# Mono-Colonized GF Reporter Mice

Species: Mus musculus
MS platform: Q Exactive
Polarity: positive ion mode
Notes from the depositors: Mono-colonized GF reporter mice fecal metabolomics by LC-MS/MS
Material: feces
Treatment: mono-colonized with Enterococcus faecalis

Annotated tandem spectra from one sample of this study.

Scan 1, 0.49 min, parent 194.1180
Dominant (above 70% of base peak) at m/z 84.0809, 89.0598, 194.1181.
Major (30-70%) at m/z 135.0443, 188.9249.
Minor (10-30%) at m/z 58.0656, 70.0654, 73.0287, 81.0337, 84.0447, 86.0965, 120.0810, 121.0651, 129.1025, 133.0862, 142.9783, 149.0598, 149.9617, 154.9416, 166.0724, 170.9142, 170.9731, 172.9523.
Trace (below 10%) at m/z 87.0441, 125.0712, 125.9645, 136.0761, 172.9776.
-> Composition C11H16NO2+; not identified further. (p = 0.98).
Assigned peaks: m/z 194.1181 C11H16NO2+ precursor; m/z 149.0598 C9H9O2+ loss of C2H7N; m/z 136.0761 C8H10NO+ loss of C3H6O; m/z 135.0443 C8H7O2+ loss of C3H9N; m/z 121.0651 C8H9O+ loss of C3H7NO; m/z 120.0810 C8H10N+ loss of C3H6O2; m/z 87.0441 C4H7O2+; m/z 86.0965 C5H12N+; m/z 84.0809 C5H10N+; m/z 84.0447 C4H6NO+; m/z 81.0337 C5H5O+; m/z 73.0287 C3H5O2+; m/z 70.0654 C4H8N+; m/z 58.0656 C3H8N+

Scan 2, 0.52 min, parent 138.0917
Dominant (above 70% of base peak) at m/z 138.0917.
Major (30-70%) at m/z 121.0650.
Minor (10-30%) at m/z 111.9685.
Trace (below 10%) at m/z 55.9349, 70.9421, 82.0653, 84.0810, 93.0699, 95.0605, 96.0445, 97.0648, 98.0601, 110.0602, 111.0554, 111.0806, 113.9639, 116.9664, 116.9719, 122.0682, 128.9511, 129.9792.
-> Composition C8H12NO+; not identified further. (p = 1.00).
Assigned peaks: m/z 138.0917 C8H12NO+ precursor; m/z 121.0650 C8H9O+ loss of NH3; m/z 111.0806 C7H11O+ loss of HCN; m/z 110.0602 C6H8NO+ loss of C2H4; m/z 98.0601 C5H8NO+ loss of C3H4; m/z 97.0648 C6H9O+ loss of C2H3N; m/z 96.0445 C5H6NO+ loss of C3H6; m/z 93.0699 C7H9+ loss of CH3NO; m/z 84.0810 C5H10N+ loss of C3H2O; m/z 82.0653 C5H8N+ loss of C3H4O

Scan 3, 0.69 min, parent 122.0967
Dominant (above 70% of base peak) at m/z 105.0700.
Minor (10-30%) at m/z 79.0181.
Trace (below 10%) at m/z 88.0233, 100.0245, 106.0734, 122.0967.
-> Composition C8H12N+; not identified further. (p = 1.00).
Assigned peaks: m/z 122.0967 C8H12N+ precursor; m/z 105.0700 C8H9+ loss of NH3

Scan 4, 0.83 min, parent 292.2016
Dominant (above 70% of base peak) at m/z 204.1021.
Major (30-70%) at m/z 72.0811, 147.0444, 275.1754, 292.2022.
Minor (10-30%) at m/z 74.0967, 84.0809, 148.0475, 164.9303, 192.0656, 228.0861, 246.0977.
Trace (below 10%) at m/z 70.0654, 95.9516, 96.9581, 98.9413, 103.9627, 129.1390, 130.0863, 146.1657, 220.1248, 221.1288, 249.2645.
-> Composition C16H26N3O2+; not identified further. (p = 1.00).
Assigned peaks: m/z 292.2022 C16H26N3O2+ precursor; m/z 275.1754 C16H23N2O2+ loss of NH3; m/z 221.1288 C12H17N2O2+ loss of C4H9N; m/z 204.1021 C12H14NO2+ loss of C4H12N2; m/z 147.0444 C9H7O2+; m/z 146.1657 C7H20N3+; m/z 130.0863 C6H12NO2+; m/z 129.1390 C7H17N2+; m/z 84.0809 C5H10N+; m/z 74.0967 C4H12N+; m/z 72.0811 C4H10N+; m/z 70.0654 C4H8N+

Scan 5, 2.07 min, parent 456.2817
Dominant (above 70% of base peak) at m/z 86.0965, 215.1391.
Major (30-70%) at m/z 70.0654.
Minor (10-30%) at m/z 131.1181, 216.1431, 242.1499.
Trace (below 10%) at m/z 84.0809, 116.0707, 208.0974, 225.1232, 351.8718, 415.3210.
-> Likely formula C21H37N5O6 ([M+H]+, ion C21H38N5O6+). Class: Polypeptides. (p = 0.96).
Assigned peaks: m/z 242.1499 C11H20N3O3+; m/z 225.1232 C11H17N2O3+; m/z 215.1391 C10H19N2O3+; m/z 208.0974 C11H14NO3+; m/z 131.1181 C6H15N2O+; m/z 116.0707 C5H10NO2+; m/z 86.0965 C5H12N+; m/z 84.0809 C5H10N+; m/z 70.0654 C4H8N+
Structure candidates for C21H37N5O6 [M+H]+, most likely first: CCC(C)C(N)C(=O)NC(CCC(N)=O)C(=O)N1CCCC1C(=O)NC(C(=O)O)C(C)C (in silico) 0.18; other 0.82

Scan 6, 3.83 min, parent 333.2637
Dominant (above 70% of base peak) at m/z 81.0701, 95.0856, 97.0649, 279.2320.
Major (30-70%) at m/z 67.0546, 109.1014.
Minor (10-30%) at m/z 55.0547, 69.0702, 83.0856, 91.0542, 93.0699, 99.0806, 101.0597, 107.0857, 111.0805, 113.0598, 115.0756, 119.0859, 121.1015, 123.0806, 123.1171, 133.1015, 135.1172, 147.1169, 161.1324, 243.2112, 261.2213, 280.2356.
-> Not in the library, but it fragments like 8-hydroxy-8-(3-octyloxiran-2-yl)octanoic acid (CCCCCCCCC1OC1C(O)CCCCCCC(=O)O) offset by +18.0106 = +H2O. Ion formula C18H37O5+. The link is tentative.
Assigned peaks: m/z 279.2320 C18H31O2+ loss of 3 H2O; m/z 261.2213 C18H29O+ loss of H8O4; m/z 243.2112 C18H27+ loss of H10O5; m/z 161.1324 C12H17+; m/z 147.1169 C11H15+; m/z 135.1172 C10H15+; m/z 123.1171 C9H15+; m/z 123.0806 C8H11O+; m/z 121.1015 C9H13+; m/z 119.0859 C9H11+; m/z 115.0756 C6H11O2+; m/z 111.0805 C7H11O+; m/z 109.1014 C8H13+; m/z 107.0857 C8H11+; m/z 99.0806 C6H11O+; m/z 97.0649 C6H9O+; m/z 95.0856 C7H11+; m/z 93.0699 C7H9+; m/z 91.0542 C7H7+; m/z 83.0856 C6H11+; m/z 81.0701 C6H9+

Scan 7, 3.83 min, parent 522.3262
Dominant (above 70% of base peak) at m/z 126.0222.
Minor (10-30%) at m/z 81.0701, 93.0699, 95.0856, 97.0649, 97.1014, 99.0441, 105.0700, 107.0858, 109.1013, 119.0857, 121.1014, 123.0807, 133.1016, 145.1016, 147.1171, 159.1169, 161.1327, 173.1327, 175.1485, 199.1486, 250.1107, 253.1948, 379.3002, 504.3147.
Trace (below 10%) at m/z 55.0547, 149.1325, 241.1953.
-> Composition C29H48NO5S+; not identified further. Class: Steroids and steroid derivatives. (p = 0.97).
Assigned peaks: m/z 504.3147 C29H46NO4S+ loss of H2O; m/z 379.3002 C27H39O+; m/z 253.1948 C19H25+; m/z 250.1107 C10H20NO4S+; m/z 241.1953 C18H25+; m/z 199.1486 C15H19+; m/z 175.1485 C13H19+; m/z 173.1327 C13H17+; m/z 161.1327 C12H17+; m/z 159.1169 C12H15+; m/z 149.1325 C11H17+; m/z 147.1171 C11H15+; m/z 145.1016 C11H13+; m/z 133.1016 C10H13+; m/z 126.0222 C2H8NO3S+; m/z 123.0807 C8H11O+; m/z 121.1014 C9H13+; m/z 119.0857 C9H11+; m/z 109.1013 C8H13+; m/z 107.0858 C8H11+; m/z 105.0700 C8H9+; m/z 99.0441 C5H7O2+; m/z 97.1014 C7H13+; m/z 97.0649 C6H9O+; m/z 95.0856 C7H11+; m/z 93.0699 C7H9+; m/z 81.0701 C6H9+; m/z 55.0547 C4H7+

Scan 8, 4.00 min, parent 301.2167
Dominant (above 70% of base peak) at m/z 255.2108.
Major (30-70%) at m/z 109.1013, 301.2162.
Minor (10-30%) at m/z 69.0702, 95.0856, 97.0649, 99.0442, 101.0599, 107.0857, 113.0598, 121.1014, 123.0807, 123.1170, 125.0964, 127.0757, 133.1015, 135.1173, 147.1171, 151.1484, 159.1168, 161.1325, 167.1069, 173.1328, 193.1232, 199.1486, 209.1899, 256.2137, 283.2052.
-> Composition C20H29O2+; not identified further. (p = 1.00).
Assigned peaks: m/z 301.2162 C20H29O2+ precursor; m/z 283.2052 C20H27O+ loss of H2O; m/z 255.2108 C19H27+ loss of CH2O2; m/z 209.1899 C14H25O+ loss of C6H4O; m/z 199.1486 C15H19+; m/z 193.1232 C12H17O2+; m/z 173.1328 C13H17+; m/z 167.1069 C10H15O2+; m/z 161.1325 C12H17+; m/z 159.1168 C12H15+; m/z 151.1484 C11H19+; m/z 147.1171 C11H15+; m/z 135.1173 C10H15+; m/z 133.1015 C10H13+; m/z 127.0757 C7H11O2+; m/z 125.0964 C8H13O+; m/z 123.1170 C9H15+; m/z 123.0807 C8H11O+; m/z 121.1014 C9H13+; m/z 113.0598 C6H9O2+; m/z 109.1013 C8H13+; m/z 107.0857 C8H11+; m/z 101.0599 C5H9O2+; m/z 99.0442 C5H7O2+; m/z 97.0649 C6H9O+; m/z 95.0856 C7H11+; m/z 69.0702 C5H9+

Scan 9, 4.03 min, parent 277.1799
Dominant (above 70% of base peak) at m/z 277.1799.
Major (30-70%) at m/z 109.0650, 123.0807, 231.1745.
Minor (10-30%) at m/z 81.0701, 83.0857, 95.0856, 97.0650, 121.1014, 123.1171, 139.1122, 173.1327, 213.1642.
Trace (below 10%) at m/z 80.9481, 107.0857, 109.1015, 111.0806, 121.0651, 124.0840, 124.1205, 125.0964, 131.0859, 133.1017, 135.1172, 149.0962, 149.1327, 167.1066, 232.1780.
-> Composition C17H25O3+; not identified further. (p = 1.00).
Assigned peaks: m/z 277.1799 C17H25O3+ precursor; m/z 231.1745 C16H23O+ loss of CH2O2; m/z 213.1642 C16H21+ loss of CH2O2 + H2O; m/z 173.1327 C13H17+; m/z 167.1066 C10H15O2+; m/z 149.1327 C11H17+; m/z 149.0962 C10H13O+; m/z 139.1122 C9H15O+; m/z 135.1172 C10H15+; m/z 133.1017 C10H13+; m/z 131.0859 C10H11+; m/z 125.0964 C8H13O+; m/z 123.1171 C9H15+; m/z 123.0807 C8H11O+; m/z 121.1014 C9H13+; m/z 121.0651 C8H9O+; m/z 111.0806 C7H11O+; m/z 109.1015 C8H13+; m/z 109.0650 C7H9O+; m/z 107.0857 C8H11+; m/z 97.0650 C6H9O+; m/z 95.0856 C7H11+; m/z 83.0857 C6H11+; m/z 81.0701 C6H9+

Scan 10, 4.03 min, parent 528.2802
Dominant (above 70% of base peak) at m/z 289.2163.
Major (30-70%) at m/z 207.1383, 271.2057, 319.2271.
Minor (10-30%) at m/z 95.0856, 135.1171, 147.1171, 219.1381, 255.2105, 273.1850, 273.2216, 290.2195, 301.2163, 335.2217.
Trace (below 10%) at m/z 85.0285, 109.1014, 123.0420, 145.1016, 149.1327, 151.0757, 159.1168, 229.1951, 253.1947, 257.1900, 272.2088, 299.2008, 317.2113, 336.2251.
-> Likely formula C26H38O10 ([M+NH4]+, ion C26H42NO10+). (p = 0.96).
Assigned peaks: m/z 335.2217 C20H31O4+; m/z 319.2271 C20H31O3+; m/z 317.2113 C20H29O3+; m/z 301.2163 C20H29O2+; m/z 299.2008 C20H27O2+; m/z 289.2163 C19H29O2+; m/z 273.2216 C19H29O+; m/z 273.1850 C18H25O2+; m/z 271.2057 C19H27O+; m/z 257.1900 C18H25O+; m/z 255.2105 C19H27+; m/z 253.1947 C19H25+; m/z 229.1951 C17H25+; m/z 219.1381 C14H19O2+; m/z 207.1383 C13H19O2+; m/z 159.1168 C12H15+; m/z 151.0757 C9H11O2+; m/z 149.1327 C11H17+; m/z 147.1171 C11H15+; m/z 145.1016 C11H13+; m/z 135.1171 C10H15+; m/z 109.1014 C8H13+; m/z 95.0856 C7H11+; m/z 85.0285 C4H5O2+

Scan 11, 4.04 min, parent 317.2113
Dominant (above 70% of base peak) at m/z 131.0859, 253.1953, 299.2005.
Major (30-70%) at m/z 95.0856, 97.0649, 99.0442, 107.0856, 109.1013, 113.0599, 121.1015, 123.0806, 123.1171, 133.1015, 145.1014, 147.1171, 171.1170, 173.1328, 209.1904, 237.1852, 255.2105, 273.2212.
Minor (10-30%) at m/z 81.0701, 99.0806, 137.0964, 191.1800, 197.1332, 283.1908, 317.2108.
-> Composition C20H29O3+; not identified further. (p = 1.00).
Assigned peaks: m/z 317.2108 C20H29O3+ precursor; m/z 299.2005 C20H27O2+ loss of H2O; m/z 273.2212 C19H29O+ loss of CO2; m/z 255.2105 C19H27+ loss of CH2O3; m/z 253.1953 C19H25+ loss of CH2O2 + H2O; m/z 237.1852 C15H25O2+ loss of C5H4O; m/z 209.1904 C14H25O+; m/z 197.1332 C15H17+; m/z 191.1800 C14H23+; m/z 173.1328 C13H17+; m/z 171.1170 C13H15+; m/z 147.1171 C11H15+; m/z 145.1014 C11H13+; m/z 137.0964 C9H13O+; m/z 133.1015 C10H13+; m/z 131.0859 C10H11+; m/z 123.1171 C9H15+; m/z 123.0806 C8H11O+; m/z 121.1015 C9H13+; m/z 113.0599 C6H9O2+; m/z 109.1013 C8H13+; m/z 107.0856 C8H11+; m/z 99.0806 C6H11O+; m/z 99.0442 C5H7O2+; m/z 97.0649 C6H9O+; m/z 95.0856 C7H11+; m/z 81.0701 C6H9+

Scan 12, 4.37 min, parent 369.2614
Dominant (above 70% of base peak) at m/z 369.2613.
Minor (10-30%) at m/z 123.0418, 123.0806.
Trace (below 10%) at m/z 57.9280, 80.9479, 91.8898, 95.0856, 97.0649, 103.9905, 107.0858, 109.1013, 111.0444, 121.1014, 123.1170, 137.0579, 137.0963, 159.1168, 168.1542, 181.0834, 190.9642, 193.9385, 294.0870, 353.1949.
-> Likely formula C19H38O5 ([M+Na]+, ion C19H38NaO5+). Class: Fatty Acyls. This ion alone may not settle the call. (p = 0.93).
Assigned peaks: m/z 369.2613 C19H38NaO5+ precursor; m/z 181.0834 C8H14NaO3+; m/z 159.1168 C12H15+; m/z 137.0963 C9H13O+; m/z 137.0579 C6H10NaO2+; m/z 123.1170 C9H15+; m/z 123.0806 C8H11O+; m/z 123.0418 C5H8NaO2+; m/z 121.1014 C9H13+; m/z 111.0444 C6H7O2+; m/z 109.1013 C8H13+; m/z 107.0858 C8H11+; m/z 97.0649 C6H9O+; m/z 95.0856 C7H11+

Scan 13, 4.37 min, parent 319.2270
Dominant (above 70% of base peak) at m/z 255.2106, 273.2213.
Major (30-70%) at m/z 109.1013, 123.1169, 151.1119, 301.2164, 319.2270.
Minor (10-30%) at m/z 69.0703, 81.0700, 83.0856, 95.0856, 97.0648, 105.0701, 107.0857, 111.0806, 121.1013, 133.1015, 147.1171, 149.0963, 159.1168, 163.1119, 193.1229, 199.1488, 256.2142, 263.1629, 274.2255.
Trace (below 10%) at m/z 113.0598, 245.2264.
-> Composition C20H31O3+; not identified further. Class: Prenol lipids. (p = 1.00).
Assigned peaks: m/z 319.2270 C20H31O3+ precursor; m/z 301.2164 C20H29O2+ loss of H2O; m/z 273.2213 C19H29O+ loss of CH2O2; m/z 255.2106 C19H27+ loss of CH2O2 + H2O; m/z 245.2264 C18H29+ loss of C2H2O3; m/z 199.1488 C15H19+; m/z 193.1229 C12H17O2+; m/z 163.1119 C11H15O+; m/z 159.1168 C12H15+; m/z 151.1119 C10H15O+; m/z 149.0963 C10H13O+; m/z 147.1171 C11H15+; m/z 133.1015 C10H13+; m/z 123.1169 C9H15+; m/z 121.1013 C9H13+; m/z 113.0598 C6H9O2+; m/z 111.0806 C7H11O+; m/z 109.1013 C8H13+; m/z 107.0857 C8H11+; m/z 105.0701 C8H9+; m/z 97.0648 C6H9O+; m/z 95.0856 C7H11+; m/z 83.0856 C6H11+; m/z 81.0700 C6H9+; m/z 69.0703 C5H9+

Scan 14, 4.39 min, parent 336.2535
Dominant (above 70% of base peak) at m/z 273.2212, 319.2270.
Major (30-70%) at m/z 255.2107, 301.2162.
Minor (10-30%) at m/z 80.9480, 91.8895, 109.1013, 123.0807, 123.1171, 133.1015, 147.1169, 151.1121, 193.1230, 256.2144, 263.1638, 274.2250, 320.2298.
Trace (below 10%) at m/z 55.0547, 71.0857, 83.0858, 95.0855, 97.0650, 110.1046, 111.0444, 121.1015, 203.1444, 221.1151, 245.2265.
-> Composition C20H34NO3+; not identified further. (p = 1.00).
Assigned peaks: m/z 319.2270 C20H31O3+ loss of NH3; m/z 301.2162 C20H29O2+ loss of H2O + NH3; m/z 273.2212 C19H29O+ loss of CH5NO2; m/z 263.1638 C16H23O3+ loss of C4H11N; m/z 255.2107 C19H27+ loss of CH7NO3; m/z 245.2265 C18H29+ loss of C2H5NO3; m/z 203.1444 C14H19O+; m/z 193.1230 C12H17O2+; m/z 151.1121 C10H15O+; m/z 147.1169 C11H15+; m/z 133.1015 C10H13+; m/z 123.1171 C9H15+; m/z 123.0807 C8H11O+; m/z 121.1015 C9H13+; m/z 111.0444 C6H7O2+; m/z 109.1013 C8H13+; m/z 97.0650 C6H9O+; m/z 95.0855 C7H11+; m/z 83.0858 C6H11+; m/z 71.0857 C5H11+; m/z 55.0547 C4H7+

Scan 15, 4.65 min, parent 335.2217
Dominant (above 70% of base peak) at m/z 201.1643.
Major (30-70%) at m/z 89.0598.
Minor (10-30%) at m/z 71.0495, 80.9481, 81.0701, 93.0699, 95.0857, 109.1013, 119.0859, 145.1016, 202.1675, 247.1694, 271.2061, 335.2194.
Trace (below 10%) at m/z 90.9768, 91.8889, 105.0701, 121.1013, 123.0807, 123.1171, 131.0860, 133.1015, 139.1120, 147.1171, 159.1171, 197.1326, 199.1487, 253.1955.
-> Likely formula C20H30O4 ([M+H]+, ion C20H31O4+). (p = 0.93).
Assigned peaks: m/z 335.2194 C20H31O4+ precursor; m/z 271.2061 C19H27O+ loss of CH2O2 + H2O; m/z 253.1955 C19H25+ loss of CH6O4; m/z 247.1694 C16H23O2+ loss of C4H8O2; m/z 201.1643 C15H21+; m/z 199.1487 C15H19+; m/z 159.1171 C12H15+; m/z 147.1171 C11H15+; m/z 145.1016 C11H13+; m/z 139.1120 C9H15O+; m/z 133.1015 C10H13+; m/z 131.0860 C10H11+; m/z 123.1171 C9H15+; m/z 123.0807 C8H11O+; m/z 121.1013 C9H13+; m/z 119.0859 C9H11+; m/z 109.1013 C8H13+; m/z 105.0701 C8H9+; m/z 95.0857 C7H11+; m/z 93.0699 C7H9+; m/z 81.0701 C6H9+; m/z 71.0495 C4H7O+
Structure candidates for C20H30O4 [M+H]+, most likely first: CC(C)C1(O)C=C2C(=O)CC3C(C)(C(=O)O)CCCC3(C)C2CC1 0.08; CC1(C(=O)O)CCCC2(C)C3CC4OC(C)(C)C4(O)C=C3CCC12 0.04; other 0.88

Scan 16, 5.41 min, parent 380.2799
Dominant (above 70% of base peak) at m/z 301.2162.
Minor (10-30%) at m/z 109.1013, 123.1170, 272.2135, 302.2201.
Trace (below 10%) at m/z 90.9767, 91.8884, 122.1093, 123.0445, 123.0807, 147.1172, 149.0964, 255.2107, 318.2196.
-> Composition C22H38NO4+; not identified further. (p = 0.97).
Assigned peaks: m/z 301.2162 C20H29O2+ loss of C2H9NO2; m/z 272.2135 C19H28O+•; m/z 255.2107 C19H27+; m/z 149.0964 C10H13O+; m/z 147.1172 C11H15+; m/z 123.1170 C9H15+; m/z 123.0807 C8H11O+; m/z 123.0445 C7H7O2+; m/z 109.1013 C8H13+

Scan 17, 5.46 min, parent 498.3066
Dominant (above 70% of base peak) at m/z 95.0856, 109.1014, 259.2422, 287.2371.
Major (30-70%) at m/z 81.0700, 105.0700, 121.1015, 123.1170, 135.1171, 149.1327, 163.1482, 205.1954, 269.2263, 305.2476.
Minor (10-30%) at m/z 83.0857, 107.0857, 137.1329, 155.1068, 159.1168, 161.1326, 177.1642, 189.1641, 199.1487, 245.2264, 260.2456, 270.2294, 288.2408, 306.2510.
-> Likely formula C26H40O8 ([M+NH4]+, ion C26H44NO8+). (p = 0.93).
Assigned peaks: m/z 305.2476 C20H33O2+; m/z 287.2371 C20H31O+; m/z 269.2263 C20H29+; m/z 259.2422 C19H31+; m/z 245.2264 C18H29+; m/z 205.1954 C15H25+; m/z 199.1487 C15H19+; m/z 189.1641 C14H21+; m/z 177.1642 C13H21+; m/z 163.1482 C12H19+; m/z 161.1326 C12H17+; m/z 159.1168 C12H15+; m/z 155.1068 C9H15O2+; m/z 149.1327 C11H17+; m/z 137.1329 C10H17+; m/z 135.1171 C10H15+; m/z 123.1170 C9H15+; m/z 121.1015 C9H13+; m/z 109.1014 C8H13+; m/z 107.0857 C8H11+; m/z 105.0700 C8H9+; m/z 95.0856 C7H11+; m/z 83.0857 C6H11+; m/z 81.0700 C6H9+
